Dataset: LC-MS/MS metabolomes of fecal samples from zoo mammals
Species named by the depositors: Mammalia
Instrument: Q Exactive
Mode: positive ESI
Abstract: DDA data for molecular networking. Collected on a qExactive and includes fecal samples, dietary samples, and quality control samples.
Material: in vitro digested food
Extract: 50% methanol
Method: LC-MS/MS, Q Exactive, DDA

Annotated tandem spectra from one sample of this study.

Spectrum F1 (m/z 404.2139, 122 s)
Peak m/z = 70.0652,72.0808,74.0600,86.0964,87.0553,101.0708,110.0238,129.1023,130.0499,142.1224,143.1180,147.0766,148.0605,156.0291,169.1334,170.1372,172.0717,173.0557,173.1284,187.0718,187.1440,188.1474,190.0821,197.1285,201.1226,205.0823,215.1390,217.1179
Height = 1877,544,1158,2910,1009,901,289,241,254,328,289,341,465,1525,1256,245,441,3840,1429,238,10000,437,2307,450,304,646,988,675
ion = C4H8N+,C4H10N+,C3H8NO+,C5H12N+,C3H7N2O+,C4H9N2O+,-,-,-,-,-,-,C5H10NO4+,C6H6NO4+,C9H17N2O+,-,C6H10N3O3+,C6H9N2O4+,C8H17N2O2+,-,C9H19N2O2+,-,C6H12N3O4+,C10H17N2O2+,-,C7H13N2O5+,C10H19N2O3+,C9H17N2O4+
Result: Likely formula C16H29N5O7 ([M+H]+, ion C16H30N5O7+).
Ranked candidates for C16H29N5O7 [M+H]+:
0.08 CC(C)CC(NC(=O)C(N)C(C)O)C(=O)NC(CC(N)=O)C(=O)NCC(=O)O (in silico)
0.04 CCC(C)C(NC(=O)C(N)C(C)O)C(=O)NC(CC(N)=O)C(=O)NCC(=O)O (in silico)
0.88 other

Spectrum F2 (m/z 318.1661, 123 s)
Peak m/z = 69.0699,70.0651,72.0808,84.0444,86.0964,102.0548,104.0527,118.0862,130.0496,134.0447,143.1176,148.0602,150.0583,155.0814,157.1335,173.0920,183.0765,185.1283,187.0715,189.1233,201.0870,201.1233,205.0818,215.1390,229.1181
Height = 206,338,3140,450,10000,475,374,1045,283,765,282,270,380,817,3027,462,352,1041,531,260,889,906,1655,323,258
ion = -,-,C4H10N+,C4H6NO+,C5H12N+,C4H8NO2+,-,C5H12NO2+,-,C4H8NO4+,-,-,-,C7H11N2O2+,C8H17N2O+,C7H13N2O3+,-,C9H17N2O2+,C7H11N2O4+,-,C8H13N2O4+,C9H17N2O3+,C7H13N2O5+,-,-
Result: Likely formula C13H23N3O6 ([M+H]+, ion C13H24N3O6+).

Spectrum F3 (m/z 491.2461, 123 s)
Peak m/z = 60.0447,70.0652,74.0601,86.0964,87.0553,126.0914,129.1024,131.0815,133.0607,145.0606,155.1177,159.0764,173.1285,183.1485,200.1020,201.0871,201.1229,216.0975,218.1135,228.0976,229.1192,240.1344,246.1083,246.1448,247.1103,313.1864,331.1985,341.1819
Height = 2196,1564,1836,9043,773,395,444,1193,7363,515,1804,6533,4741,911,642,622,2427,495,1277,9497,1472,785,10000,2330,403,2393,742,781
ion = C2H6NO+,C4H8N+,C3H8NO+,C5H12N+,C3H7N2O+,-,C6H13N2O+,C5H11N2O2+,C4H9N2O3+,C5H9N2O3+,C8H15N2O+,C6H11N2O3+,C8H17N2O2+,C10H19N2O+,-,C8H13N2O4+,C9H17N2O3+,C8H14N3O4+,C8H16N3O4+,C9H14N3O4+,-,C11H18N3O3+,C9H16N3O5+,C10H20N3O4+,-,-,-,C15H25N4O5+
Result: Likely formula C19H34N6O9 ([M+H]+, ion C19H35N6O9+).

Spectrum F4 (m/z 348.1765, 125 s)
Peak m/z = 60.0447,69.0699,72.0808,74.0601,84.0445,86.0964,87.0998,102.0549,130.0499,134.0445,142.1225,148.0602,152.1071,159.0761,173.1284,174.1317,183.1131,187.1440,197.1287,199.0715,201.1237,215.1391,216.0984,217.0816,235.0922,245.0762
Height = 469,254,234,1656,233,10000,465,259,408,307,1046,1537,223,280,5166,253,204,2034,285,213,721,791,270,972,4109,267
ion = C2H6NO+,-,-,C3H8NO+,-,C5H12N+,-,-,C5H8NO3+,-,C8H16NO+,C5H10NO4+,-,-,C8H17N2O2+,-,-,C9H19N2O2+,-,-,C9H17N2O3+,C10H19N2O3+,-,C8H13N2O5+,C8H15N2O6+,-
Result: Likely formula C14H25N3O7 ([M+H]+, ion C14H26N3O7+).
Ranked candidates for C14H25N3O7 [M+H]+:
0.14 Leu-Ser-Glu, CC(C)CC(N)C(=O)NC(CO)C(=O)NC(CCC(=O)O)C(=O)O
0.86 other

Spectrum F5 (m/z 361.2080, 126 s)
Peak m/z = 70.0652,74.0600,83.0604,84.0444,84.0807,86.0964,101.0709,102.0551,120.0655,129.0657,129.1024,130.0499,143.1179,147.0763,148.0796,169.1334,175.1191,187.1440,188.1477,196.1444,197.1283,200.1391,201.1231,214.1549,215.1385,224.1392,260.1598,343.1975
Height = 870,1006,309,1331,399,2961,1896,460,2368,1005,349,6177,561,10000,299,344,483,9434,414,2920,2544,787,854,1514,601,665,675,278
ion = C4H8N+,C3H8NO+,-,C4H6NO+,-,C5H12N+,C4H9N2O+,C4H8NO2+,C4H10NO3+,C5H9N2O2+,-,C5H8NO3+,C7H15N2O+,C5H11N2O3+,-,-,C6H15N4O2+,C9H19N2O2+,-,C10H18N3O+,C10H17N2O2+,C9H18N3O2+,C9H17N2O3+,C10H20N3O2+,C10H19N2O3+,C11H18N3O2+,C11H22N3O4+,-
Result: Likely formula C15H28N4O6 ([M+H]+, ion C15H29N4O6+). Likely class: Polypeptides.

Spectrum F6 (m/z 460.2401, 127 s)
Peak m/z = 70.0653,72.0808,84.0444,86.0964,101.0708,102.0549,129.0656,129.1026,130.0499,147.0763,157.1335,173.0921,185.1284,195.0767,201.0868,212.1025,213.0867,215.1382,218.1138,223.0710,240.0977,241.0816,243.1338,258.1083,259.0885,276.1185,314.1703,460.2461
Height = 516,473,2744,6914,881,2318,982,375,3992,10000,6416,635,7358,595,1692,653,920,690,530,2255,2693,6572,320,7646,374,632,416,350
ion = C4H8N+,C4H10N+,C4H6NO+,C5H12N+,C4H9N2O+,C4H8NO2+,C5H9N2O2+,-,C5H8NO3+,C5H11N2O3+,C8H17N2O+,C7H13N2O3+,C9H17N2O2+,C9H11N2O3+,C8H13N2O4+,C9H14N3O3+,C9H13N2O4+,C10H19N2O3+,C8H16N3O4+,C10H11N2O4+,C10H14N3O4+,C10H13N2O5+,-,C10H16N3O5+,-,C10H18N3O6+,C14H24N3O5+,-
Result: Likely formula C19H33N5O8 ([M+H]+, ion C19H34N5O8+).

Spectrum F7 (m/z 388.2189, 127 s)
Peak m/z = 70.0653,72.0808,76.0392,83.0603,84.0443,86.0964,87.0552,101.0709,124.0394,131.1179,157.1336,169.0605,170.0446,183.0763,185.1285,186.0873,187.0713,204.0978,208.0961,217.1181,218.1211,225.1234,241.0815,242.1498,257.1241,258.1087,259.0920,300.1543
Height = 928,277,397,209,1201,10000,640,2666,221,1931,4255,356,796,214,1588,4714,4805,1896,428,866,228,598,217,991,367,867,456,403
ion = C4H8N+,-,-,-,C4H6NO+,C5H12N+,C3H7N2O+,C4H9N2O+,-,C6H15N2O+,C8H17N2O+,-,C7H8NO4+,-,C9H17N2O2+,C7H12N3O3+,C7H11N2O4+,C7H14N3O4+,C11H14NO3+,C9H17N2O4+,-,C11H17N2O3+,-,C11H20N3O3+,-,C10H16N3O5+,C10H15N2O6+,C13H22N3O5+ (C3H8N2O lost)
Result: Likely formula C16H29N5O6 ([M+H]+, ion C16H30N5O6+).

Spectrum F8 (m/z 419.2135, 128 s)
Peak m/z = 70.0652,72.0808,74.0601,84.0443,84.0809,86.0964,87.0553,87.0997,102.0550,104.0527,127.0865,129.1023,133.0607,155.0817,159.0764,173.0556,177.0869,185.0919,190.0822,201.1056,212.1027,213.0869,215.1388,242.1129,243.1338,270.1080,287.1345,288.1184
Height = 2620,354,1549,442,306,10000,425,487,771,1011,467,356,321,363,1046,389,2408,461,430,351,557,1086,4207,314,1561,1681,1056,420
ion = C4H8N+,-,C3H8NO+,C4H6NO+,-,C5H12N+,C3H7N2O+,-,C4H8NO2+,-,C6H11N2O+,-,-,-,C6H11N2O3+,-,C6H13N2O4+,C8H13N2O3+,C6H12N3O4+,-,C9H14N3O3+,C9H13N2O4+,C10H19N2O3+,-,C11H19N2O4+,C11H16N3O5+,C11H19N4O5+,C11H18N3O6+
Result: Likely formula C17H30N4O8 ([M+H]+, ion C17H31N4O8+).

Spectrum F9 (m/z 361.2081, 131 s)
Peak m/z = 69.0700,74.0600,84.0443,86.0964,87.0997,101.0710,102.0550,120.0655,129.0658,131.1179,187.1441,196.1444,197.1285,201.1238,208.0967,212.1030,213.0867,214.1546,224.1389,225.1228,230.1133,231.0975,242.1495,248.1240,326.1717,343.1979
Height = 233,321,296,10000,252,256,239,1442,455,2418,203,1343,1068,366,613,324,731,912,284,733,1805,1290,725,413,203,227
ion = -,-,-,C5H12N+,-,-,-,C4H10NO3+,C5H9N2O2+,C6H15N2O+,-,C10H18N3O+,C10H17N2O2+,-,-,-,C9H13N2O4+,C10H20N3O2+,-,C11H17N2O3+,C9H16N3O4+,C9H15N2O5+,C11H20N3O3+,C9H18N3O5+,-,-
Result: Likely formula C15H28N4O6 ([M+H]+, ion C15H29N4O6+).
Ranked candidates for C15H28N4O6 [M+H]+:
0.11 Gln-Leu-Thr, CC(C)CC(NC(=O)C(N)CCC(N)=O)C(=O)NC(C(=O)O)C(C)O
0.08 Gln-Ile-Thr, CCC(C)C(NC(=O)C(N)CCC(N)=O)C(=O)NC(C(=O)O)C(C)O
0.81 other

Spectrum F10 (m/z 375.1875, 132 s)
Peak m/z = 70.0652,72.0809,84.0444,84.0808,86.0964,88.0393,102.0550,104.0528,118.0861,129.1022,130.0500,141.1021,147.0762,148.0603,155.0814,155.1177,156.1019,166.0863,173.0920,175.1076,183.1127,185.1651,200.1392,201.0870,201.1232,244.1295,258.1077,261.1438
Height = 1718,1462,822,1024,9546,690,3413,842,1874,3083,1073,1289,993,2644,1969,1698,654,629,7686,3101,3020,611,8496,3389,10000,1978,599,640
ion = C4H8N+,C4H10N+,C4H6NO+,C5H10N+,C5H12N+,C3H6NO2+,C4H8NO2+,-,C5H12NO2+,C6H13N2O+,C5H8NO3+,C7H13N2O+,C5H11N2O3+,C5H10NO4+,C7H11N2O2+,C8H15N2O+,C8H14NO2+,C9H12NO2+,C7H13N2O3+,C7H15N2O3+,C9H15N2O2+,C10H21N2O+,C9H18N3O2+,C8H13N2O4+,C9H17N2O3+,C10H18N3O4+,C10H16N3O5+,C11H21N2O5+
Result: Likely formula C15H26N4O7 ([M+H]+, ion C15H27N4O7+).

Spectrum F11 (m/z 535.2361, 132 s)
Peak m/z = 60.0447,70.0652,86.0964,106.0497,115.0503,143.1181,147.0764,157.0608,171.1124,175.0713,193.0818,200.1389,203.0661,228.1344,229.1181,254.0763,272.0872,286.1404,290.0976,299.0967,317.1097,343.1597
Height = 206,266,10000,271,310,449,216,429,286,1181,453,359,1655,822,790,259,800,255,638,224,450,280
ion = -,-,C5H12N+,-,-,C7H15N2O+,-,C6H9N2O3+,-,C6H11N2O4+,C6H13N2O5+,-,C7H11N2O5+,C10H18N3O3+,C10H17N2O4+,-,C10H14N3O6+,-,C10H16N3O7+,-,C11H17N4O7+,-
Result: Likely formula C20H34N6O11 ([M+H]+, ion C20H35N6O11+). Likely class: Polypeptides.

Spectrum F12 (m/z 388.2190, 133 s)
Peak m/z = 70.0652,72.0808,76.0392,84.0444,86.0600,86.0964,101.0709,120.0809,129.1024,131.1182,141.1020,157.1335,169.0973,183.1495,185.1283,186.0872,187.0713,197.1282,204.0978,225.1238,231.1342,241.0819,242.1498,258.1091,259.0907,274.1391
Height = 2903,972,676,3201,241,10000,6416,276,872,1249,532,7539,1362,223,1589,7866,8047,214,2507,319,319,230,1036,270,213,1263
ion = C4H8N+,C4H10N+,C2H6NO2+,C4H6NO+,-,C5H12N+,C4H9N2O+,-,C6H13N2O+,C6H15N2O+,C7H13N2O+,C8H17N2O+,C8H13N2O2+,-,C9H17N2O2+,C7H12N3O3+,C7H11N2O4+,-,C7H14N3O4+,-,-,-,C11H20N3O3+,-,-,C11H20N3O5+
Result: Likely formula C16H29N5O6 ([M+H]+, ion C16H30N5O6+).
